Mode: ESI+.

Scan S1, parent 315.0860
(97.1292 : 6)
(102.0913 : 9)
(107.0490 : 13) = C7H7O+
(123.0433 : 13) = C7H7O2+
(163.0390 : 9) = C9H7O3+
(223.0749 : 15) = C15H11O2+
(241.0857 : 85) = C15H13O3+
(269.0810 : 48) = C16H13O4+
(287.0917 : 100) = C16H15O5+
(288.0934 : 11)
(315.0863 : 14) = precursor
Call: Composition C17H15O6+; not identified further. Estimated probability 1.00. Observed at 2.6 min.

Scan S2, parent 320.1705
(70.0655 : 8) = C4H8N+
(84.0809 : 28) = C5H10N+
(95.0490 : 6) = C6H7O+
(126.0912 : 11) = C7H12NO+
(128.0702 : 17) = C6H10NO2+
(130.0499 : 7) = C5H8NO3+
(130.0857 : 16) = C6H12NO2+
(142.0856 : 7) = C7H12NO2+
(158.0809 : 7) = C7H12NO3+
(194.1165 : 7)
(267.1343 : 9)
(284.1473 : 7)
(302.1601 : 25) = C14H24NO6+
(320.1708 : 100) = precursor
Call: Best ion formula, uncertain: C14H26NO7+. Estimated probability 0.76. Observed at 0.3 min.

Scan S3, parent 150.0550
(79.0544 : 2) = C6H7+
(93.0697 : 2)
(94.0652 : 2) = C6H8N+
(95.0489 : 3) = C6H7O+
(99.0032 : 4)
(103.0544 : 2)
(116.9660 : 2)
(121.0280 : 3) = C7H5O2+
(122.0193 : 12)
(122.0599 : 17) = C7H8NO+
(130.9668 : 2)
(132.0032 : 2)
(132.0440 : 2) = C8H6NO+
(150.0551 : 100) = precursor
Call: Composition C8H8NO2+; not identified further. Estimated probability 0.93. Observed at 0.6 min.

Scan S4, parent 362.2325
(78.9065 : 2)
(91.8673 : 2)
(102.0359 : 2)
(314.7398 : 3)
(326.1825 : 3)
(344.2221 : 41) = C21H30NO3+
(345.2256 : 4)
(362.2327 : 100) = precursor
Call: Composition C21H32NO4+; not identified further. Estimated probability 0.97. Observed at 4.1 min.

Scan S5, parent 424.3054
(86.0604 : 9) = C4H8NO+
(90.9764 : 6)
(145.1024 : 7)
(166.1594 : 18) = C11H20N+
(212.1648 : 48) = C12H22NO2+
(238.1802 : 47) = C14H24NO2+
(256.1907 : 100) = C14H26NO3+
(398.0504 : 6)
Call: Best ion formula, uncertain: C24H42NO5+. Estimated probability 0.66. Observed at 4.6 min.

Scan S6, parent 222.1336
(55.0547 : 11) = C4H7+
(72.0811 : 41) = C4H10N+
(84.0809 : 15) = C5H10N+
(87.0442 : 11) = C4H7O2+
(101.0597 : 26) = C5H9O2+
(112.0757 : 11) = C6H10NO+
(130.0864 : 11) = C6H12NO2+
(134.0270 : 11)
(142.0863 : 10) = C7H12NO2+
(168.1022 : 9) = C9H14NO2+
(186.1123 : 28) = C9H16NO3+
(204.0863 : 9)
(204.1233 : 42) = C9H18NO4+
(222.1335 : 100) = precursor
Call: Ion C9H20NO5+, likely [M+H]+ of C9H19NO5; structure open. Estimated probability 0.98. Observed at 0.3 min.
Candidates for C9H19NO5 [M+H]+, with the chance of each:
- O=C(O)CCCCNCC(O)C(O)CO (in silico) 0.17
- O=C(O)CCCCNC(CO)(CO)CO 0.06
- OCCC(CCO)=NC(CO)(CO)CO 0.03
- none of these 0.74

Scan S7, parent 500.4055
(72.0445 : 6) = C3H6NO+
(72.0811 : 11) = C4H10N+
(80.9255 : 4)
(86.0964 : 16) = C5H12N+
(91.8671 : 6)
(114.0914 : 42) = C6H12NO+
(140.0680 : 7)
(140.1427 : 8) = C9H18N+
(199.1805 : 16) = C11H23N2O+
(216.2075 : 13) = C11H26N3O+
(482.3953 : 36) = C27H52N3O4+
(500.4059 : 100) = precursor
Call: Best ion formula, uncertain: C27H54N3O5+. Estimated probability 0.51. Observed at 4.0 min.

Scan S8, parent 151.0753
(67.0545 : 15) = C5H7+
(79.0544 : 18) = C6H7+
(81.0701 : 28) = C6H9+
(91.0545 : 8) = C7H7+
(93.0700 : 11) = C7H9+
(95.0491 : 9) = C6H7O+
(95.0854 : 33) = C7H11+
(105.0699 : 100) = C8H9+
(107.0856 : 15) = C8H11+
(109.0648 : 17) = C7H9O+
(123.0803 : 44) = C8H11O+
(128.0188 : 8)
(133.0648 : 38) = C9H9O+
(151.0753 : 56) = precursor
Call: Composition C9H11O2+; not identified further. Estimated probability 1.00. Observed at 3.0 min.
Candidates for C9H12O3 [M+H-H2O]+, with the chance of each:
- 4-(cyclopenten-1-yl)-4-oxobutanoic acid, O=C(O)CCC(=O)C1=CCCC1 0.12
- 3-(4-oxocyclohex-2-en-1-yl)propanoic acid, O=C(O)CCC1C=CC(=O)CC1 0.08
- none of these 0.80

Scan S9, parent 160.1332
(55.0549 : 21) = C4H7+
(72.9373 : 8)
(79.0544 : 13) = C6H7+
(81.0701 : 8) = C6H9+
(83.0857 : 11) = C6H11+
(97.1012 : 31) = C7H13+
(105.0699 : 8)
(107.0855 : 22) = C8H11+
(113.9637 : 36)
(124.1123 : 10) = C8H14N+
(125.0960 : 13) = C8H13O+
(131.9741 : 14)
(142.1227 : 100) = C8H16NO+
(160.1333 : 45) = precursor
Call: Composition C8H18NO2+; not identified further. Likely class: Fatty Acyls. Estimated probability 1.00. Observed at 0.7 min.

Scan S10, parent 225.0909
(56.9651 : 10)
(66.0059 : 7)
(72.0946 : 5)
(75.9598 : 6)
(81.0699 : 9)
(93.0699 : 11) = C7H9+
(179.0861 : 14) = C14H11+
(183.0806 : 58) = C13H11O+
(202.0395 : 10)
(207.1383 : 8)
(225.0911 : 100) = precursor
Call: Composition C15H13O2+; not identified further. Possibly formed in the source. Estimated probability 0.96. Observed at 3.3 min.

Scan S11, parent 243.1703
(65.9022 : 5)
(70.0653 : 11) = C4H8N+
(100.0754 : 8) = C5H10NO+
(102.0914 : 10) = C5H12NO+
(123.1171 : 6) = C9H15+
(128.0707 : 27) = C6H10NO2+
(196.1692 : 24)
(225.1602 : 10) = C12H21N2O2+
(226.1802 : 16)
(239.0210 : 9)
(243.1695 : 100) = precursor
Call: Composition C12H23N2O3+; not identified further. Estimated probability 0.94. Observed at 2.6 min.

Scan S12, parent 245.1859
(86.0965 : 100) = C5H12N+
(132.1015 : 7) = C6H14NO2+
(228.1596 : 13) = C12H22NO3+
(245.1872 : 6) = precursor
Call: Ion C12H25N2O3+, likely [M+H]+ of C12H24N2O3; structure open. Likely class: Carboxylic acids and derivatives. Estimated probability 0.99. Observed at 2.0 min.
Candidates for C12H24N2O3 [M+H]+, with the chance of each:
- Leucylleucine, CC(C)CC(N)C(=O)NC(CC(C)C)C(=O)O 0.30
- H-Leu-Ile-OH, CCC(C)C(NC(=O)C(N)CC(C)C)C(=O)O 0.05
- none of these 0.65

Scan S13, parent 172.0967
(55.0547 : 21) = C4H7+
(72.0447 : 53) = C3H6NO+
(86.0966 : 43) = C5H12N+
(100.0757 : 20) = C5H10NO+
(101.0598 : 42) = C5H9O2+
(126.0912 : 58) = C7H12NO+
(130.9661 : 21)
(136.9313 : 21)
(148.9772 : 41)
(150.0143 : 21)
(154.0862 : 64) = C8H12NO2+
(154.1230 : 20)
(154.9415 : 48)
(172.0968 : 100) = precursor
Call: Ion C8H14NO3+, likely [M+H]+ of C8H13NO3; structure open. Estimated probability 0.84. Observed at 0.5 min.

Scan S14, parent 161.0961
(55.0548 : 8) = C4H7+
(79.0546 : 8) = C6H7+
(84.9596 : 8)
(91.0542 : 45) = C7H7+
(93.0701 : 9) = C7H9+
(105.0698 : 81) = C8H9+
(117.0697 : 25) = C9H9+
(119.0856 : 100) = C9H11+
(131.0855 : 7) = C10H11+
(133.0650 : 18) = C9H9O+
(133.1013 : 58) = C10H13+
(143.0855 : 16) = C11H11+
(159.1185 : 7)
(161.0961 : 83) = precursor
Call: Composition C11H13O+; not identified further. Estimated probability 1.00. Observed at 2.7 min.

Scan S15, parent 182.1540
(81.0698 : 4) = C6H9+
(91.9919 : 2)
(105.0703 : 3) = C8H9+
(113.9635 : 4)
(120.0798 : 2)
(121.1014 : 5) = C9H13+
(123.1165 : 8) = C9H15+
(131.9737 : 3)
(136.0756 : 7)
(137.0229 : 3)
(147.1168 : 23) = C11H15+
(164.0703 : 5)
(176.9803 : 3)
(182.1539 : 100) = precursor
Call: Composition C11H20NO+; not identified further. Estimated probability 0.95. Observed at 0.8 min.

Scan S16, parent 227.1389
(55.0547 : 7) = C4H7+
(70.0655 : 12) = C4H8N+
(83.0493 : 9) = C5H7O+
(84.0445 : 7) = C4H6NO+
(84.0809 : 16) = C5H10N+
(101.0598 : 25) = C5H9O2+
(108.0445 : 14) = C6H6NO+
(116.0708 : 13) = C5H10NO2+
(126.0551 : 24) = C6H8NO2+
(127.0865 : 9) = C6H11N2O+
(141.1023 : 8) = C7H13N2O+
(172.9520 : 12)
(209.1288 : 10) = C11H17N2O2+
(227.1391 : 100) = precursor
Call: Ion C11H19N2O3+, likely [M+H]+ of C11H18N2O3; structure open. Estimated probability 0.82. Observed at 0.4 min.

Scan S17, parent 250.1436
(173.0961 : 100) = C12H13O+
(187.1116 : 12) = C13H15O+
(215.1071 : 29) = C14H15O2+
(233.1168 : 26) = C14H17O3+
(250.1436 : 67) = precursor
Call: Composition C14H20NO3+; not identified further. Estimated probability 1.00. Observed at 2.5 min.

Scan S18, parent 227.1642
(81.0701 : 11) = C6H9+
(83.0858 : 13) = C6H11+
(93.0699 : 22) = C7H9+
(95.0855 : 12) = C7H11+
(107.0856 : 39) = C8H11+
(109.1013 : 11) = C8H13+
(121.1014 : 23) = C9H13+
(125.0598 : 15) = C7H9O2+
(135.1169 : 14) = C10H15+
(139.0752 : 15) = C8H11O2+
(153.0906 : 14) = C9H13O2+
(163.1481 : 100) = C12H19+
(191.1431 : 15) = C13H19O+
(209.1533 : 69) = C13H21O2+
Call: Ion C13H23O3+, likely [M+H]+ of C13H22O3; structure open. Estimated probability 0.91. Observed at 2.9 min.

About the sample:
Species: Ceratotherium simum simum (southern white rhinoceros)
Acquired on: Q Exactive
Study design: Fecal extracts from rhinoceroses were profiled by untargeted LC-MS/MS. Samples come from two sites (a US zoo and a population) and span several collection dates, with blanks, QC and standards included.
Sample metadata: material: feces; health: healthy; latitude and longitude as deposited: 32.88 N, 117.23 W; sex: female; extract: methanol-water (1:1); method: C18 reverse phase, positive ESI, Q Exactive; setting: zoo
Title: SD Zoo - Rhino fecal samples 2019
Keywords: Rhino, fecal
